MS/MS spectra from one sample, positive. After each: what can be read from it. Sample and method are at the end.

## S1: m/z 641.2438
**DOMINANT (above 50% of base peak)** 213.0891
**INTERMEDIATE (10-50%)** 375.1420 [C20H23O7+]; 214.0955; 195.0797; 175.1178
**MINOR (below 10%)** 505.2776; 445.2591; 376.1472; 357.1237; 229.0852; 207.0608; 200.1139; 199.1091; 185.0971
Interpretation: C34H36F3N2O7+ fits the precursor and fragments; [M+H]+ of C34H35F3N2O7. Structure not assigned. Elutes at 194 s.

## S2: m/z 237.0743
**DOMINANT (above 50% of base peak)** 237.0743 [C12H13O5+ precursor]
**INTERMEDIATE (10-50%)** 207.0272 [C10H7O5+ (loss of C2H6)]; 193.0476 [C10H9O4+ (loss of C2H4O)]
**MINOR (below 10%)** 222.0513 [C11H10O5+•]; 209.0792 [C11H13O4+ (loss of CO)]; 191.0364; 181.0826; 176.0461 [C10H8O3+•]; 163.0371 [C9H7O3+ (loss of C3H6O2)]; 151.0426; 149.0553; 148.0502 [C9H8O2+•]; 147.0380; 137.0564
Interpretation: Likely formula C12H12O5 ([M+H]+, ion C12H13O5+). Estimated probability 0.94. Elutes at 196 s.

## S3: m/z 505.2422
**DOMINANT (above 50% of base peak)** 505.2407 [C27H37O9+ precursor]; 487.2318 [C27H35O8+ (loss of H2O)]
**INTERMEDIATE (10-50%)** 443.2447; 386.2021; 385.1992 [C23H29O5+]; 369.2080; 367.1831; 341.2103 [C22H29O3+]; 323.1978 [C22H27O2+]; 289.0543 [C11H13O9+]; 201.1636 [C15H21+]; 161.0579 [C10H9O2+]; 103.0407; 95.0471
Interpretation: Composition C27H37O9+; not identified further. Estimated probability 0.91. Elutes at 198 s.

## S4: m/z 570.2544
**DOMINANT (above 50% of base peak)** 262.1422 [C15H20NO3+]; 244.1317 [C15H18NO2+]; 188.0693 [C11H10NO2+]
**INTERMEDIATE (10-50%)** 263.1456; 226.1227 [C15H16NO+]; 176.0693 [C10H10NO2+]; 160.0747 [C10H10NO+]
**MINOR (below 10%)** 424.1952 [C21H30NO8+]; 245.1347; 189.0710; 177.0699
Interpretation: Likely formula C27H39NO12 ([M+H]+, ion C27H40NO12+). Estimated probability 0.96. Elutes at 200 s.

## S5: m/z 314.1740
**DOMINANT (above 50% of base peak)** 199.1102 [C14H15O+]
**INTERMEDIATE (10-50%)** 184.0844; 171.0772; 149.0576 [C9H9O2+]; 116.0696 [C5H10NO2+]
**MINOR (below 10%)** 272.1062; 200.1126; 182.0914; 181.1033; 158.0677; 157.0641 [C11H9O+]; 131.0484 [C9H7O+]; 129.0681 [C10H9+]; 75.0440 [C3H7O2+]
Interpretation: Composition C19H24NO3+; not identified further. Estimated probability 0.90. Elutes at 204 s.

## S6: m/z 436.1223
**DOMINANT (above 50% of base peak)** 436.1237 [C20H22NO10+ precursor]; 274.0688 [C14H12NO5+]
**INTERMEDIATE (10-50%)** 275.0728
**MINOR (below 10%)** 231.0515
Interpretation: Likely formula C20H21NO10 ([M+H]+, ion C20H22NO10+). Estimated probability 0.91. Elutes at 210 s.

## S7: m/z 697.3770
**DOMINANT (above 50% of base peak)** 499.3041; 481.2928; 463.2838 [C23H43O9+]
**INTERMEDIATE (10-50%)** 662.3611 [C36H54O11+•]; 661.3594; 643.3421 [C36H51O10+ (loss of 3 H2O)]; 625.3311 [C36H49O9+ (loss of H8O4)]; 500.3103; 482.2961; 464.2878; 445.2745 [C23H41O8+]; 435.2841; 133.0996 [C10H13+]; 121.0995 [C9H13+]
Interpretation: Likely formula C36H56O13 ([M+H]+, ion C36H57O13+). Estimated probability 0.91. Elutes at 210 s.

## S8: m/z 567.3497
**DOMINANT (above 50% of base peak)** 567.3505 [C27H47N6O7+ precursor]
**INTERMEDIATE (10-50%)** 454.2662; 355.1964 [C16H27N4O5+]; 327.2024; 242.1118 [C10H16N3O4+]; 224.1029; 167.0788
**MINOR (below 10%)** 539.3603; 455.2695 [C23H39N2O7+]; 426.2702; 356.2006; 328.2006 [C19H26N3O2+]; 270.1732; 185.0911 [C8H13N2O3+]
Interpretation: Likely formula C27H46N6O7 ([M+H]+, ion C27H47N6O7+). Likely class: Carboxylic acids and derivatives. Estimated probability 0.98. Elutes at 223 s.
Structure candidates for C27H46N6O7 [M+H]+, most likely first: Cyclo(glycylleucylvalylleucylprolylseryl), CC(C)CC1N=C(O)C(C(C)C)N=C(O)C(CC(C)C)N=C(O)CN=C(O)C(CO)N=C(O)C2CCCN2C1=O: 9%; CCC(C)C1NC(=O)CNC(=O)C(CO)NC(=O)C2CCCN2C(=O)C(C(C)CC)NC(=O)C(C(C)C)NC1=O (in silico): 6%; other: 85%

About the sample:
Organism or sample type: Citrus sinensis
MS platform: maXis 4G
Preparation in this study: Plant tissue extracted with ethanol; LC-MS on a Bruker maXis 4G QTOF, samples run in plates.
Health: Sick
Genotype: rootstock: Sour Orange
Hlb disease rating: 3
Strain: Parson Brown
Material: Roots
Dataset: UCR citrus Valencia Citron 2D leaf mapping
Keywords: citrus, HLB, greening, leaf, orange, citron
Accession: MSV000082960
